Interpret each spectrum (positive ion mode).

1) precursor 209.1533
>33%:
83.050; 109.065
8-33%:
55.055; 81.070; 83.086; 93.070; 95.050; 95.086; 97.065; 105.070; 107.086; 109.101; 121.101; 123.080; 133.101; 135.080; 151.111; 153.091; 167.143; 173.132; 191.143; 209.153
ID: Ion formula C13H21O2+; adduct and structure open. Confidence 1.00. CE 27.5.
Fragment ions: 55.055 C4H7+ | 81.070 C6H9+ | 83.050 C5H7O+ | 83.086 C6H11+ | 93.070 C7H9+ | 95.050 C6H7O+ | 95.086 C7H11+ | 97.065 C6H9O+ | 105.070 C8H9+ | 107.086 C8H11+ | 109.065 C7H9O+ | 109.101 C8H13+ | 121.101 C9H13+ | 123.080 C8H11O+ | 133.101 C10H13+ | 135.080 C9H11O+ | 151.111 C10H15O+ | 153.091 C9H13O2+ | 167.143 C11H19O+ | 173.132 C13H17+ | 191.143 C13H19O+ | 209.153 C13H21O2+ precursor

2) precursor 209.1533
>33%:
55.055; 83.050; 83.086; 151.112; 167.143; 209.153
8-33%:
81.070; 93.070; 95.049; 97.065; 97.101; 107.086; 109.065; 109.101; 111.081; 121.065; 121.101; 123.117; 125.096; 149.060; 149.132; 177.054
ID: Ion formula C13H21O2+; adduct and structure open. Confidence 1.00. CE 27.5.
Fragment ions: 55.055 C4H7+ | 81.070 C6H9+ | 83.050 C5H7O+ | 83.086 C6H11+ | 93.070 C7H9+ | 95.049 C6H7O+ | 97.065 C6H9O+ | 97.101 C7H13+ | 107.086 C8H11+ | 109.065 C7H9O+ | 109.101 C8H13+ | 111.081 C7H11O+ | 121.065 C8H9O+ | 121.101 C9H13+ | 123.117 C9H15+ | 125.096 C8H13O+ | 149.132 C11H17+ | 151.112 C10H15O+ | 167.143 C11H19O+ | 209.153 C13H21O2+ precursor

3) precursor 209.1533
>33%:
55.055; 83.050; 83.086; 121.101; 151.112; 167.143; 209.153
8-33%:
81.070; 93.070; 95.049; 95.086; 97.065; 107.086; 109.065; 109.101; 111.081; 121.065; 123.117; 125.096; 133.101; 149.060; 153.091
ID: Ion formula C13H21O2+; adduct and structure open. Confidence 1.00. CE 27.5.
Fragment ions: 55.055 C4H7+ | 81.070 C6H9+ | 83.050 C5H7O+ | 83.086 C6H11+ | 93.070 C7H9+ | 95.049 C6H7O+ | 95.086 C7H11+ | 97.065 C6H9O+ | 107.086 C8H11+ | 109.065 C7H9O+ | 109.101 C8H13+ | 111.081 C7H11O+ | 121.065 C8H9O+ | 121.101 C9H13+ | 123.117 C9H15+ | 125.096 C8H13O+ | 133.101 C10H13+ | 151.112 C10H15O+ | 153.091 C9H13O2+ | 167.143 C11H19O+ | 209.153 C13H21O2+ precursor

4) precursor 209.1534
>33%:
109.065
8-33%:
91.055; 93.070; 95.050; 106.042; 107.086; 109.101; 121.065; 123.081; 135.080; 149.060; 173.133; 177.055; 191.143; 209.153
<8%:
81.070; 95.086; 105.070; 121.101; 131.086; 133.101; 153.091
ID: Ion formula C13H21O2+; adduct and structure open. Confidence 1.00. CE 27.5.
Fragment ions: 81.070 C6H9+ | 91.055 C7H7+ | 93.070 C7H9+ | 95.050 C6H7O+ | 95.086 C7H11+ | 105.070 C8H9+ | 107.086 C8H11+ | 109.065 C7H9O+ | 109.101 C8H13+ | 121.065 C8H9O+ | 121.101 C9H13+ | 123.081 C8H11O+ | 131.086 C10H11+ | 133.101 C10H13+ | 135.080 C9H11O+ | 153.091 C9H13O2+ | 173.133 C13H17+ | 191.143 C13H19O+ | 209.153 C13H21O2+ precursor

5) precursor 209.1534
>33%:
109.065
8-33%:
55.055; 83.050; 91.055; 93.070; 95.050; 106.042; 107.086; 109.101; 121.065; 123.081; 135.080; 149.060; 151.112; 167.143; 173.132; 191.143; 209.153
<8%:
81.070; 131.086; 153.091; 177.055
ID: Ion formula C13H21O2+; adduct and structure open. Confidence 1.00. CE 27.5.
Fragment ions: 55.055 C4H7+ | 81.070 C6H9+ | 83.050 C5H7O+ | 91.055 C7H7+ | 93.070 C7H9+ | 95.050 C6H7O+ | 107.086 C8H11+ | 109.065 C7H9O+ | 109.101 C8H13+ | 121.065 C8H9O+ | 123.081 C8H11O+ | 131.086 C10H11+ | 135.080 C9H11O+ | 151.112 C10H15O+ | 153.091 C9H13O2+ | 167.143 C11H19O+ | 173.132 C13H17+ | 191.143 C13H19O+ | 209.153 C13H21O2+ precursor

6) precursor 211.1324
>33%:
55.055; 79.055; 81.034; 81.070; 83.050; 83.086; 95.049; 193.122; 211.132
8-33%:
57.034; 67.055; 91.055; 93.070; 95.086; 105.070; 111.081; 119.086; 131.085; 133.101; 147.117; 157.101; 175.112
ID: Ion formula C12H19O3+; adduct and structure open. Confidence 1.00. CE 27.5.
Fragment ions: 55.055 C4H7+ | 57.034 C3H5O+ | 67.055 C5H7+ | 79.055 C6H7+ | 81.034 C5H5O+ | 81.070 C6H9+ | 83.050 C5H7O+ | 83.086 C6H11+ | 91.055 C7H7+ | 93.070 C7H9+ | 95.049 C6H7O+ | 95.086 C7H11+ | 105.070 C8H9+ | 111.081 C7H11O+ | 119.086 C9H11+ | 131.085 C10H11+ | 133.101 C10H13+ | 147.117 C11H15+ | 157.101 C12H13+ | 175.112 C12H15O+ | 193.122 C12H17O2+ | 211.132 C12H19O3+ precursor
Possible structures for C12H18O3 [M+H]+ (probability): 2-furan-octanoic acid, O=C(O)CCCCCCCc1ccco1, p=0.47 | none of these, p=0.53

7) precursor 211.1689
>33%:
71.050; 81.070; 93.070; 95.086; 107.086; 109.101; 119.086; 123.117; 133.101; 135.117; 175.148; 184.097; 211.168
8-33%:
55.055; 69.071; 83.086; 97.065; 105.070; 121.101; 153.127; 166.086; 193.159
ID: Likely formula C13H22O2 ([M+H]+, ion C13H23O2+). Confidence 0.96. CE 27.5.
Fragment ions: 55.055 C4H7+ | 69.071 C5H9+ | 71.050 C4H7O+ | 81.070 C6H9+ | 83.086 C6H11+ | 93.070 C7H9+ | 95.086 C7H11+ | 97.065 C6H9O+ | 105.070 C8H9+ | 107.086 C8H11+ | 109.101 C8H13+ | 121.101 C9H13+ | 123.117 C9H15+ | 133.101 C10H13+ | 135.117 C10H15+ | 153.127 C10H17O+ | 175.148 C13H19+ | 193.159 C13H21O+ | 211.168 C13H23O2+ precursor

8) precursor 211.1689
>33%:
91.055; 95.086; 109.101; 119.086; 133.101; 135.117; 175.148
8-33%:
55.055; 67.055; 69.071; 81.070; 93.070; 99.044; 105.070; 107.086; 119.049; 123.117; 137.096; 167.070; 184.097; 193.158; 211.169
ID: Likely formula C13H22O2 ([M+H]+, ion C13H23O2+). Confidence 0.90. CE 27.5.
Fragment ions: 55.055 C4H7+ | 67.055 C5H7+ | 69.071 C5H9+ | 81.070 C6H9+ | 91.055 C7H7+ | 93.070 C7H9+ | 95.086 C7H11+ | 99.044 C5H7O2+ | 105.070 C8H9+ | 107.086 C8H11+ | 109.101 C8H13+ | 123.117 C9H15+ | 133.101 C10H13+ | 135.117 C10H15+ | 137.096 C9H13O+ | 175.148 C13H19+ | 193.158 C13H21O+ | 211.169 C13H23O2+ precursor

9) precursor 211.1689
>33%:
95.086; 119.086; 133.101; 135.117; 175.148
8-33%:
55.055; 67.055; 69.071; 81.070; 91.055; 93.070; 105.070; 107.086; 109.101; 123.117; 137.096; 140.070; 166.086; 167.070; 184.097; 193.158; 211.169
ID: Likely formula C13H22O2 ([M+H]+, ion C13H23O2+). Confidence 0.91. CE 27.5.
Fragment ions: 55.055 C4H7+ | 67.055 C5H7+ | 69.071 C5H9+ | 81.070 C6H9+ | 91.055 C7H7+ | 93.070 C7H9+ | 95.086 C7H11+ | 105.070 C8H9+ | 107.086 C8H11+ | 109.101 C8H13+ | 123.117 C9H15+ | 133.101 C10H13+ | 135.117 C10H15+ | 137.096 C9H13O+ | 175.148 C13H19+ | 193.158 C13H21O+ | 211.169 C13H23O2+ precursor

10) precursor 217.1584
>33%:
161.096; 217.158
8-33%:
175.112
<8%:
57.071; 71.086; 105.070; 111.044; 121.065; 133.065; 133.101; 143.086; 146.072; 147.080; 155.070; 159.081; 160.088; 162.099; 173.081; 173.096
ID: Ion formula C15H21O+; adduct and structure open. Confidence 1.00. CE 27.5.
Fragment ions: 105.070 C8H9+ | 121.065 C8H9O+ | 133.101 C10H13+ | 147.080 C10H11O+ | 161.096 C11H13O+ | 175.112 C12H15O+ | 217.158 C15H21O+ precursor

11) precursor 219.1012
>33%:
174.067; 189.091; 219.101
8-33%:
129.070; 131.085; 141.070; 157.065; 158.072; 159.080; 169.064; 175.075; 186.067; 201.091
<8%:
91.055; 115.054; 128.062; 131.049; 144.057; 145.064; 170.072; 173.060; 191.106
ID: Ion formula C13H15O3+; adduct and structure open. Confidence 1.00. CE 27.5.
Fragment ions: 91.055 C7H7+ | 115.054 C9H7+ | 129.070 C10H9+ | 131.049 C9H7O+ | 131.085 C10H11+ | 141.070 C11H9+ | 145.064 C10H9O+ | 157.065 C11H9O+ | 158.072 C11H10O+• | 159.080 C11H11O+ | 169.064 C12H9O+ | 173.060 C11H9O2+ | 174.067 C11H10O2+• | 175.075 C11H11O2+ | 186.067 C12H10O2+• | 189.091 C12H13O2+ | 191.106 C12H15O2+ | 201.091 C13H13O2+ | 219.101 C13H15O3+ precursor

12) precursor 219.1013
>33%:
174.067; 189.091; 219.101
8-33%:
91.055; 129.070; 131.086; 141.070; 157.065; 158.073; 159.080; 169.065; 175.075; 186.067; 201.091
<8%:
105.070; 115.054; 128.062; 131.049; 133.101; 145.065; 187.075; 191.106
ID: Ion formula C13H15O3+; adduct and structure open. Confidence 1.00. CE 27.5.
Fragment ions: 91.055 C7H7+ | 105.070 C8H9+ | 115.054 C9H7+ | 129.070 C10H9+ | 131.049 C9H7O+ | 131.086 C10H11+ | 133.101 C10H13+ | 141.070 C11H9+ | 145.065 C10H9O+ | 157.065 C11H9O+ | 158.073 C11H10O+• | 159.080 C11H11O+ | 169.065 C12H9O+ | 174.067 C11H10O2+• | 175.075 C11H11O2+ | 186.067 C12H10O2+• | 187.075 C12H11O2+ | 189.091 C12H13O2+ | 191.106 C12H15O2+ | 201.091 C13H13O2+ | 219.101 C13H15O3+ precursor

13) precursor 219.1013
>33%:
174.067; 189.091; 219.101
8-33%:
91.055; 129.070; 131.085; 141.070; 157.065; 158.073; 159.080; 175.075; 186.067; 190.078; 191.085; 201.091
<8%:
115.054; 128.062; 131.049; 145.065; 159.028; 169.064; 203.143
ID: Ion formula C13H15O3+; adduct and structure open. Confidence 1.00. CE 27.5.
Fragment ions: 91.055 C7H7+ | 115.054 C9H7+ | 129.070 C10H9+ | 131.049 C9H7O+ | 131.085 C10H11+ | 141.070 C11H9+ | 145.065 C10H9O+ | 157.065 C11H9O+ | 158.073 C11H10O+• | 159.080 C11H11O+ | 169.064 C12H9O+ | 174.067 C11H10O2+• | 175.075 C11H11O2+ | 186.067 C12H10O2+• | 189.091 C12H13O2+ | 201.091 C13H13O2+ | 219.101 C13H15O3+ precursor

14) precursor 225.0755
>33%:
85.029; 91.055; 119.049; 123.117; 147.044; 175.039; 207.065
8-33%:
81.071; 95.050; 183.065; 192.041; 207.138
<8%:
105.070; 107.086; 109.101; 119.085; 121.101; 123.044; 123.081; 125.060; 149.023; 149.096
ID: Tentative: Sinapic acid (C11H12O5, [M+H]+), COc1cc(C=CC(=O)O)cc(OC)c1O, or a close isomer. CE 27.5.
Fragment ions: 91.055 C7H7+ | 95.050 C6H7O+ | 119.049 C8H7O+ | 123.044 C7H7O2+ | 147.044 C9H7O2+ | 149.023 C8H5O3+ | 175.039 C10H7O3+ | 183.065 C9H11O4+ | 192.041 C10H8O4+• | 207.065 C11H11O4+

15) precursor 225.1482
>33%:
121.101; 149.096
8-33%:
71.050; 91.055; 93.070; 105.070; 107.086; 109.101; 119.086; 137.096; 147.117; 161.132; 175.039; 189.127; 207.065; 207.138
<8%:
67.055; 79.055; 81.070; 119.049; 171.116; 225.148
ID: Ion formula C13H21O3+; adduct and structure open. Confidence 1.00. CE 27.5.
Fragment ions: 67.055 C5H7+ | 71.050 C4H7O+ | 79.055 C6H7+ | 81.070 C6H9+ | 91.055 C7H7+ | 93.070 C7H9+ | 105.070 C8H9+ | 107.086 C8H11+ | 109.101 C8H13+ | 119.049 C8H7O+ | 119.086 C9H11+ | 121.101 C9H13+ | 137.096 C9H13O+ | 147.117 C11H15+ | 149.096 C10H13O+ | 161.132 C12H17+ | 171.116 C13H15+ | 189.127 C13H17O+ | 207.138 C13H19O2+ | 225.148 C13H21O3+ precursor

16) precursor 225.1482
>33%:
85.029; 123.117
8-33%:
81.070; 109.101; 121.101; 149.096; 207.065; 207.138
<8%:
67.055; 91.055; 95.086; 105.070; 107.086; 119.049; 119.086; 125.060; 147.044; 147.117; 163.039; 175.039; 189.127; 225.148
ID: Ion formula C13H21O3+; adduct and structure open. Confidence 1.00. CE 27.5.
Fragment ions: 81.070 C6H9+ | 85.029 C4H5O2+ | 91.055 C7H7+ | 95.086 C7H11+ | 107.086 C8H11+ | 109.101 C8H13+ | 121.101 C9H13+ | 123.117 C9H15+ | 125.060 C7H9O2+ | 149.096 C10H13O+ | 189.127 C13H17O+ | 207.138 C13H19O2+ | 225.148 C13H21O3+ precursor

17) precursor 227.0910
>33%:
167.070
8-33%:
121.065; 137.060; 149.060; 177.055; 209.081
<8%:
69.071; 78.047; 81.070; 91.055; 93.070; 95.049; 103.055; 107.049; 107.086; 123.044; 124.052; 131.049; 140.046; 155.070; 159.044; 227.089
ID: Likely formula C11H14O5 ([M+H]+, ion C11H15O5+). Confidence 0.96. CE 27.5.
Fragment ions: 91.055 C7H7+ | 93.070 C7H9+ | 103.055 C8H7+ | 121.065 C8H9O+ | 123.044 C7H7O2+ | 131.049 C9H7O+ | 137.060 C8H9O2+ | 149.060 C9H9O2+ | 159.044 C10H7O2+ | 167.070 C9H11O3+ | 177.055 C10H9O3+ | 209.081 C11H13O4+ | 227.089 C11H15O5+ precursor

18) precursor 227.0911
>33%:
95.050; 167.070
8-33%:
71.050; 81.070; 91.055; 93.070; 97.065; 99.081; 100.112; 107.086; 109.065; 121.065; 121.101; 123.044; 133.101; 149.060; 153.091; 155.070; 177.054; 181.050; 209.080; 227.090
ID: Likely formula C11H14O5 ([M+H]+, ion C11H15O5+). Confidence 0.95. CE 27.5.
Fragment ions: 71.050 C4H7O+ | 81.070 C6H9+ | 91.055 C7H7+ | 93.070 C7H9+ | 95.050 C6H7O+ | 97.065 C6H9O+ | 99.081 C6H11O+ | 107.086 C8H11+ | 109.065 C7H9O+ | 121.065 C8H9O+ | 121.101 C9H13+ | 123.044 C7H7O2+ | 149.060 C9H9O2+ | 153.091 C9H13O2+ | 155.070 C8H11O3+ | 167.070 C9H11O3+ | 177.054 C10H9O3+ | 181.050 C9H9O4+ | 209.080 C11H13O4+ | 227.090 C11H15O5+ precursor

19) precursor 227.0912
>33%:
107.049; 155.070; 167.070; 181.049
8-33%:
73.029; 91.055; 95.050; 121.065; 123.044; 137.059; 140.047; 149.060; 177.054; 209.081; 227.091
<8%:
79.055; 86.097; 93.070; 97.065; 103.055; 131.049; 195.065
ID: Likely formula C11H14O5 ([M+H]+, ion C11H15O5+). Likely class: Organooxygen compounds. Confidence 0.96. CE 27.5.
Fragment ions: 73.029 C3H5O2+ | 79.055 C6H7+ | 91.055 C7H7+ | 93.070 C7H9+ | 95.050 C6H7O+ | 97.065 C6H9O+ | 103.055 C8H7+ | 107.049 C7H7O+ | 121.065 C8H9O+ | 123.044 C7H7O2+ | 131.049 C9H7O+ | 137.059 C8H9O2+ | 140.047 C7H8O3+• | 149.060 C9H9O2+ | 155.070 C8H11O3+ | 167.070 C9H11O3+ | 177.054 C10H9O3+ | 181.049 C9H9O4+ | 195.065 C10H11O4+ | 209.081 C11H13O4+ | 227.091 C11H15O5+ precursor
Possible structures for C11H14O5 [M+H]+ (probability): COc1cc(C(=O)CCO)cc(OC)c1O, p=0.19 | none of these, p=0.81

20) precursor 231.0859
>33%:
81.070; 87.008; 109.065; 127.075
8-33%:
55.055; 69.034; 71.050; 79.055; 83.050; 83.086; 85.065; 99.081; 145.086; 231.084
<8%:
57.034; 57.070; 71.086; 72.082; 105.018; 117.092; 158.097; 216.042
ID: Ion formula C10H15O6+; adduct and structure open. Confidence 0.99. CE 27.5.
Fragment ions: 55.055 C4H7+ | 69.034 C4H5O+ | 71.050 C4H7O+ | 71.086 C5H11+ | 79.055 C6H7+ | 81.070 C6H9+ | 83.050 C5H7O+ | 83.086 C6H11+ | 85.065 C5H9O+ | 87.008 C3H3O3+ | 99.081 C6H11O+ | 105.018 C3H5O4+ | 109.065 C7H9O+ | 127.075 C7H11O2+ | 145.086 C7H13O3+ | 231.084 C10H15O6+ precursor

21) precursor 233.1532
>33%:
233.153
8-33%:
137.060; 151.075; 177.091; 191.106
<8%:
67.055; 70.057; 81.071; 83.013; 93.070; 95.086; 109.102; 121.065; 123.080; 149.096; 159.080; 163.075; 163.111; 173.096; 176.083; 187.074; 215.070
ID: Ion formula C15H21O2+; adduct and structure open. Confidence 1.00. CE 27.5.
Fragment ions: 67.055 C5H7+ | 81.071 C6H9+ | 83.013 C4H3O2+ | 95.086 C7H11+ | 109.102 C8H13+ | 121.065 C8H9O+ | 123.080 C8H11O+ | 137.060 C8H9O2+ | 149.096 C10H13O+ | 151.075 C9H11O2+ | 159.080 C11H11O+ | 163.075 C10H11O2+ | 163.111 C11H15O+ | 173.096 C12H13O+ | 177.091 C11H13O2+ | 191.106 C12H15O2+ | 233.153 C15H21O2+ precursor

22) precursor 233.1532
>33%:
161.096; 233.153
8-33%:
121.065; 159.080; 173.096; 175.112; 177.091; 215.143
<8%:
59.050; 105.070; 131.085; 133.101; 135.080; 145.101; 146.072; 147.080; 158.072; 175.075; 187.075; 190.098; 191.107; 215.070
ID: Ion formula C15H21O2+; adduct and structure open. Confidence 1.00. CE 27.5.
Fragment ions: 59.050 C3H7O+ | 105.070 C8H9+ | 121.065 C8H9O+ | 133.101 C10H13+ | 135.080 C9H11O+ | 145.101 C11H13+ | 159.080 C11H11O+ | 161.096 C11H13O+ | 173.096 C12H13O+ | 175.075 C11H11O2+ | 175.112 C12H15O+ | 177.091 C11H13O2+ | 191.107 C12H15O2+ | 215.143 C15H19O+ | 233.153 C15H21O2+ precursor

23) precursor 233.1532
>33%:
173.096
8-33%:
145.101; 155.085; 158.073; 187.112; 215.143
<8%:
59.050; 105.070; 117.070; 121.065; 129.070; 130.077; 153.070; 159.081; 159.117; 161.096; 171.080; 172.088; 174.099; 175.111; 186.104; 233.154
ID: Ion formula C15H21O2+; adduct and structure open. Confidence 1.00. CE 27.5.
Fragment ions: 145.101 C11H13+ | 155.085 C12H11+ | 158.073 C11H10O+• | 161.096 C11H13O+ | 173.096 C12H13O+ | 187.112 C13H15O+ | 215.143 C15H19O+ | 233.154 C15H21O2+ precursor

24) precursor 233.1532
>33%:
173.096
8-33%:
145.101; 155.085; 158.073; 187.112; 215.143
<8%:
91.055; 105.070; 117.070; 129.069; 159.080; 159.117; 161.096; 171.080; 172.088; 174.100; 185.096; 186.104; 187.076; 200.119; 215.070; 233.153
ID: Ion formula C15H21O2+; adduct and structure open. Confidence 1.00. CE 27.5.
Fragment ions: 145.101 C11H13+ | 155.085 C12H11+ | 158.073 C11H10O+• | 173.096 C12H13O+ | 187.112 C13H15O+ | 215.143 C15H19O+ | 233.153 C15H21O2+ precursor

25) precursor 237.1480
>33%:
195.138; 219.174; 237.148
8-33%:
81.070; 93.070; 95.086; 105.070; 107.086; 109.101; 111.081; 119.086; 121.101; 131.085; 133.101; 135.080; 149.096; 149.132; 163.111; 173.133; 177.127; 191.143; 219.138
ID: Ion formula C14H21O3+; adduct and structure open. Confidence 0.99. CE 27.5.
Fragment ions: 81.070 C6H9+ | 93.070 C7H9+ | 95.086 C7H11+ | 105.070 C8H9+ | 107.086 C8H11+ | 109.101 C8H13+ | 111.081 C7H11O+ | 119.086 C9H11+ | 121.101 C9H13+ | 131.085 C10H11+ | 133.101 C10H13+ | 135.080 C9H11O+ | 149.096 C10H13O+ | 149.132 C11H17+ | 163.111 C11H15O+ | 173.133 C13H17+ | 177.127 C12H17O+ | 191.143 C13H19O+ | 195.138 C12H19O2+ | 219.138 C14H19O2+ | 237.148 C14H21O3+ precursor

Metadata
Organism listed for the study: Ziziphus jujuba
MS platform: Q Exactive
Data set: Reference metabolome of Ziziphus jujuba, several tissues, redundant spectra removed
